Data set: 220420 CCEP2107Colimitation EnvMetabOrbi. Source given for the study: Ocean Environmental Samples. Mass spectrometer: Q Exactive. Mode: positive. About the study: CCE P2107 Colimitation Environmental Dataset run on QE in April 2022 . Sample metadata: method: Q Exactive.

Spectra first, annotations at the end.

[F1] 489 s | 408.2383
373.2014	100	C22H29O5+
391.2122	73	C22H31O6+
391.1735	41
355.1905	39	C22H27O4+
327.1963	36	C21H27O3+
345.2068	34	C21H29O4+
345.1690	30
373.1626	27
313.1802	26	C20H25O3+
331.1881	22
107.0855	21	C8H11+
359.1862	21	C21H27O5+
121.1011	20	C9H13+
331.1585	20
313.1439	20	C19H21O4+
161.0964	19	C11H13O+
149.0961	19	C10H13O+
285.1850	18	C19H25O2+
309.1856	18	C21H25O2+
95.0494	18	C6H7O+
171.1170	18	C13H15+
95.0858	18	C7H11+
[F2] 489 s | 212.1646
212.1647	100	precursor
166.1592	90	C11H20N+
149.1327	69	C11H17+
83.0858	33	C6H11+
81.0701	26	C6H9+
93.0699	25	C7H9+
194.1538	24	C12H20NO+
107.0856	22	C8H11+
167.1431	19	C11H19O+
121.1013	16	C9H13+
95.0856	13	C7H11+
97.0649	11	C6H9O+
184.1700	11	C11H22NO+
111.0805	10	C7H11O+
159.1170	10	C12H15+
109.1014	10	C8H13+
96.0808	9	C6H10N+
114.0912	8	C6H12NO+
79.0544	8	C6H7+
141.1390	8
100.0757	8	C5H10NO+
126.1277	7	C8H16N+
[F3] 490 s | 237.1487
237.1485	100	precursor
195.1381	73	C12H19O2+
179.1068	67	C11H15O2+
177.1275	39	C12H17O+
149.1327	36	C11H17+
83.0493	28	C5H7O+
107.0856	27	C8H11+
219.1380	26	C14H19O2+
83.0857	25	C6H11+
111.0442	25	C6H7O2+
159.1169	24	C12H15+
121.1012	24	C9H13+
161.0962	23	C11H13O+
109.1013	22	C8H13+
137.0962	21	C9H13O+
133.1013	17	C10H13+
95.0856	16	C7H11+
191.1431	15	C13H19O+
153.0912	15	C9H13O2+
173.1326	13	C13H17+
135.0805	12	C9H11O+
93.0700	11	C7H9+
[F4] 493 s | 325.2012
205.1225	100	C13H17O2+
251.1278	61	C14H19O4+
203.1434	60	C14H19O+
217.1592	56	C15H21O+
233.1173	55
107.0856	51	C8H11+
289.1800	47	C18H25O3+
149.0964	45	C10H13O+
249.1485	45	C15H21O3+
179.1068	44	C11H15O2+
163.0756	43	C10H11O2+
165.0912	41	C10H13O2+
187.1119	41
245.1541	41	C16H21O2+
121.1013	39	C9H13+
99.0806	38	C6H11O+
159.1172	38	C12H15+
261.1853	36	C17H25O2+
135.0805	35	C9H11O+
307.1911	34	C18H27O4+
119.0857	31	C9H11+
133.1012	28	C10H13+
[F5] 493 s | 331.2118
95.0856	100	C7H11+
201.1122	90	C10H17O4+
113.0962	71	C7H13O+
111.0442	46	C6H7O2+
129.0547	31	C6H9O3+
101.0599	29	C5H9O2+
313.1787	19
83.0494	15	C5H7O+
313.2046	14
107.0855	13	C8H11+
135.0806	13	C9H11O+
285.1850	13
313.1438	13
147.0656	12	C6H11O4+
93.0701	11	C7H9+
271.1698	11
159.1167	11	C12H15+
111.0806	11	C7H11O+
119.0857	11	C9H11+
133.1013	10	C10H13+
109.0648	10	C7H9O+
131.1069	10	C7H15O2+
[F6] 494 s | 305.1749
305.1747	100	precursor
287.1643	50	C18H23O3+
151.0755	34	C9H11O2+
245.1538	28	C16H21O2+
189.1277	28	C13H17O+
119.0856	25	C9H11+
159.1170	23	C12H15+
109.0648	22	C7H9O+
259.1695	22	C17H23O2+
241.1587	19	C17H21O+
145.1012	19	C11H13+
107.0855	18	C8H11+
133.1012	18	C10H13+
99.0442	16
157.1014	16	C12H13+
227.1433	16	C16H19O+
171.1170	15	C13H15+
269.1538	15	C18H21O2+
199.1482	15
203.1071	15	C13H15O2+
247.1325	15	C15H19O3+
287.2001	14
[F7] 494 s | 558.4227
117.0912	100	C6H13O2+
175.1331	44	C9H19O3+
143.1069	33	C8H15O2+
104.1071	29
184.0735	28	C9H12O4+•
117.0548	18	C5H9O3+
83.0857	15	C6H11+
111.0807	14	C7H11O+
233.1749	13	C12H25O4+
115.0754	11	C6H11O2+
155.1070	11	C9H15O2+
89.0598	8	C4H9O2+
86.0966	8
186.0789	7
185.0769	6
105.1106	6
133.0861	5	C6H13O3+
99.0805	5	C6H11O+
97.0650	5	C6H9O+
101.0960	4
291.2170	4
251.1849	3
[F8] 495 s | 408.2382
391.2121	100	C22H31O6+
373.2018	90	C22H29O5+
355.1906	53	C22H27O4+
391.1738	49
327.1954	47	C21H27O3+
345.2068	45	C21H29O4+
195.1018	43	C11H15O3+
373.1629	41
313.1800	37	C20H25O3+
345.1691	36	C20H25O5+
95.0858	29	C7H11+
107.0858	27	C8H11+
121.1014	27	C9H13+
133.1011	26	C10H13+
359.1874	26
331.1908	25	C20H27O4+
161.0963	24	C11H13O+
295.1696	24	C20H23O2+
264.1611	24
327.1590	23	C20H23O4+
81.0702	22	C6H9+
119.0856	22	C9H11+
[F9] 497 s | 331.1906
331.1905	100	precursor
313.1801	47	C20H25O3+
285.1850	27	C19H25O2+
183.1356	25
107.0856	22	C8H11+
173.0962	21	C12H13O+
135.0808	18	C9H11O+
295.1690	18	C20H23O2+
313.1437	18
119.0856	17	C9H11+
271.1693	17	C18H23O2+
81.0701	17	C6H9+
121.1014	17	C9H13+
271.1333	17	C17H19O3+
95.0857	17	C7H11+
133.1011	16	C10H13+
159.1174	16	C12H15+
161.0959	16	C11H13O+
95.0491	16	C6H7O+
229.1222	15	C15H17O2+
109.1015	15	C8H13+
145.1012	15	C11H13+
[F10] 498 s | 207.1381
207.1381	100	precursor
85.0286	13	C4H5O2+
151.1118	12	C10H15O+
123.1168	10	C9H15+
189.1276	8	C13H17O+
149.0963	7	C10H13O+
147.1170	7	C11H15+
165.1274	7	C11H17O+
109.1013	7	C8H13+
123.0806	6	C8H11O+
93.0700	6	C7H9+
119.0857	5	C9H11+
107.0856	5	C8H11+
147.0804	5	C10H11O+
81.0701	4	C6H9+
151.0757	4	C9H11O2+
165.0912	4	C10H13O2+
95.0857	4	C7H11+
161.1326	4	C12H17+
105.0699	4	C8H9+
133.1013	4	C10H13+
121.1013	3	C9H13+
[F11] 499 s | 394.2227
377.1965	100	C21H29O6+
359.1857	94	C21H27O5+
331.1905	56	C20H27O4+
345.1697	45	C20H25O5+
313.1803	41	C20H25O3+
341.1748	34	C21H25O4+
299.1646	33	C19H23O3+
285.1849	28	C19H25O2+
317.1747	28	C19H25O4+
81.0702	27	C6H9+
327.1593	27	C20H23O4+
377.1574	25
394.2195	23	precursor
359.2229	22
281.1530	22
271.1696	19	C18H23O2+
107.0856	19	C8H11+
145.1014	19	C11H13+
253.1599	17	C18H21O+
109.1012	17	C8H13+
331.1532	17
123.0808	17	C8H11O+
[F12] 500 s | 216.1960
199.1696	100	C12H23O2+
216.1960	74	precursor
95.0857	48	C7H11+
81.0702	42	C6H9+
198.1850	29	C12H24NO+
85.1012	29	C6H13+
163.1482	17	C12H19+
155.1433	17	C10H19O+
121.1015	12	C9H13+
139.0746	11
173.1322	10
137.1329	10	C10H17+
199.0961	9
142.9962	9
181.1222	9
157.1011	9
181.0866	8
97.1013	8	C7H13+
95.0495	8	C6H7O+
79.0544	7	C6H7+
93.0702	7	C7H9+
109.1013	6	C8H13+
[F13] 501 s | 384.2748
147.1170	100	C11H15+
105.0700	67	C8H9+
119.0857	64	C9H11+
145.1013	57	C11H13+
91.0543	56	C7H7+
299.2008	50	C20H27O2+
205.1225	48	C13H17O2+
169.1012	44	C13H13+
187.1118	38	C13H15O+
131.0856	38	C10H11+
117.0700	35	C9H9+
93.0700	35	C7H9+
149.0962	34	C10H13O+
157.1014	33	C12H13+
143.0857	32	C11H11+
159.1171	32	C12H15+
129.0700	31	C10H9+
183.1170	31	C14H15+
171.1170	29	C13H15+
81.0701	29	C6H9+
133.1013	28	C10H13+
95.0856	27	C7H11+
[F14] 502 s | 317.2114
145.1013	100	C11H13+
111.0442	95	C6H7O2+
119.0857	86	C9H11+
299.2005	82	C20H27O2+
105.0700	78	C8H9+
93.0700	78	C7H9+
147.1169	77	C11H15+
205.1225	75	C13H17O2+
91.0543	73	C7H7+
149.0963	69	C10H13O+
101.0598	69	C5H9O2+
317.2115	66	precursor
135.1169	66	C10H15+
187.1118	66	C13H15O+
169.1013	64	C13H13+
131.0857	62	C10H11+
107.0855	59	C8H11+
117.0700	59	C9H9+
97.0650	58	C6H9O+
81.0701	57	C6H9+
257.1279	56
153.1274	56	C10H17O+
[F15] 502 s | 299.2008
299.2009	100	precursor
95.0856	41	C7H11+
171.1170	32	C13H15+
157.1014	30	C12H13+
129.0699	27	C10H9+
93.0700	27	C7H9+
169.1017	27	C13H13+
143.0856	27	C11H11+
119.0857	26	C9H11+
131.0857	23	C10H11+
183.1170	22	C14H15+
107.0857	22	C8H11+
133.1014	21	C10H13+
105.0700	20	C8H9+
91.0543	19	C7H7+
111.0441	19	C6H7O2+
185.1328	19	C14H17+
145.1013	18	C11H13+
79.0546	18	C6H7+
117.0700	17	C9H9+
81.0701	16	C6H9+
281.1899	16	C20H25O+
[F16] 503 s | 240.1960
95.0856	100	C7H11+
81.0701	55	C6H9+
121.1013	33	C9H13+
109.1013	27	C8H13+
223.1695	27	C14H23O2+
187.1483	24	C14H19+
240.1960	18	precursor
107.0856	16	C8H11+
93.0700	15	C7H9+
135.1169	12	C10H15+
79.0545	12	C6H7+
177.1639	11	C13H21+
83.0858	10	C6H11+
145.1013	9	C11H13+
131.0856	8	C10H11+
97.1013	7	C7H13+
119.0856	6	C9H11+
205.1588	6	C14H21O+
163.1482	5	C12H19+
149.1327	5	C11H17+
123.0805	5	C8H11O+
105.0700	5	C8H9+
[F17] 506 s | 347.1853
347.1849	100	precursor
329.1747	53	C20H25O4+
269.1539	24	C18H21O2+
301.1812	24	C19H25O3+
157.1015	23	C12H13+
95.0856	21	C7H11+
107.0856	21	C8H11+
145.1015	21	C11H13+
119.0854	20	C9H11+
311.1645	20	C20H23O3+
171.1171	19	C13H15+
283.1696	19	C19H23O2+
287.1643	19	C18H23O3+
133.1014	19	C10H13+
315.1603	18	C19H23O4+
161.0966	18	C11H13O+
95.0492	18	C6H7O+
135.0808	17	C9H11O+
81.0700	17	C6H9+
297.1486	17	C19H21O3+
109.0651	17	C7H9O+
93.0701	17	C7H9+
[F18] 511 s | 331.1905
331.1899	100	precursor
113.0598	85	C6H9O2+
313.1802	47	C20H25O3+
97.0650	46	C6H9O+
105.0701	31	C8H9+
95.0857	30	C7H11+
119.0857	28	C9H11+
285.1849	25	C19H25O2+
145.1015	24	C11H13+
229.1329	24
81.0701	24	C6H9+
267.1746	22	C19H23O+
187.1124	22	C13H15O+
93.0701	22	C7H9+
123.0807	22	C8H11O+
149.0963	21	C10H13O+
121.1014	21	C9H13+
271.1701	21	C18H23O2+
295.1702	21	C20H23O2+
157.1013	20	C12H13+
147.1171	20	C11H15+
107.0858	20	C8H11+
[F19] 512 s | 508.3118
273.1694	100	C14H25O5+
201.1119	80	C10H17O4+
111.0440	57	C6H7O2+
401.2169	34
129.0545	28	C6H9O3+
101.0597	20	C5H9O2+
473.2743	19	C24H41O9+
183.1015	10	C10H15O3+
83.0492	10	C5H7O+
147.0650	8	C6H11O4+
255.1590	5	C14H23O4+
165.0909	3
137.0960	3
[F20] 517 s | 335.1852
173.0812	100	C8H13O4+
335.1842	93	precursor
233.1176	49	C14H17O3+
99.0442	47	C5H7O2+
129.0548	44	C6H9O3+
101.0599	42	C5H9O2+
97.0286	30	C5H5O2+
303.1595	16	C18H23O4+
83.0858	13	C6H11+
317.1744	13	C19H25O4+
205.1226	13	C13H17O2+
149.0598	9	C9H9O2+
219.1024	8	C13H15O3+
318.1776	7
271.1696	7	C18H23O2+
89.0600	7
257.1537	7	C17H21O2+
107.0857	7	C8H11+
121.1012	6	C9H13+
95.0856	6	C7H11+
317.2112	6
289.1799	6	C18H25O3+

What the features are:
F1 (408.2383): Likely formula C22H30O6 ([M+NH4]+, ion C22H34NO6+). Estimated probability 0.93.
F2 (212.1646): Ion formula C12H22NO2+; adduct and structure open.
F3 (237.1487): Likely formula C14H20O3 ([M+H]+, ion C14H21O3+). Estimated probability 0.78.
F4 (325.2012): Ion formula C18H29O5+; adduct and structure open. Estimated probability 0.99.
F5 (331.2118): Likely formula C17H30O6 ([M+H]+, ion C17H31O6+).
F6 (305.1749): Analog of parthenolide (C=C1C(=O)OC2C1CCC(C)=CCCC1(C)OC21); mass difference +56.0262, +C3H4O. So [M+H]+ of C18H24O4. Treat the relationship as a lead only.
F7 (558.4227): Ion formula C27H60NO10+; adduct and structure open. Class: Organooxygen compounds.
F8 (408.2382): Likely formula C22H30O6 ([M+NH4]+, ion C22H34NO6+).
F9 (331.1906): Ion formula C20H27O4+; adduct and structure open.
F10 (207.1381): Ion formula C13H19O2+; adduct and structure open.
F11 (394.2227): Likely formula C21H28O6 ([M+NH4]+, ion C21H32NO6+). Estimated probability 0.96.
F12 (216.1960): Ion formula C12H26NO2+; adduct and structure open. Estimated probability 1.00.
F13 (384.2748): Ion formula C21H38NO5+; adduct and structure open.
F14 (317.2114): Ion formula C20H29O3+; adduct and structure open. Estimated probability 1.00.
F15 (299.2008): Ion formula C20H27O2+; adduct and structure open.
F16 (240.1960): Ion formula C14H26NO2+; adduct and structure open. Estimated probability 0.99.
F17 (347.1853): Ion formula C20H27O5+; adduct and structure open.
F18 (331.1905): Ion formula C20H27O4+; adduct and structure open.
F19 (508.3118): Likely formula C24H42O10 ([M+NH4]+, ion C24H46NO10+). Estimated probability 0.99.
Structure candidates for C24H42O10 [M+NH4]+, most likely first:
- O=C(CCCCC(=O)OCCCCOC(=O)CCCCC(=O)OCCCCO)OCCCCO (40%)
- other (60%)
F20 (335.1852): Ion formula C19H27O5+; adduct and structure open.
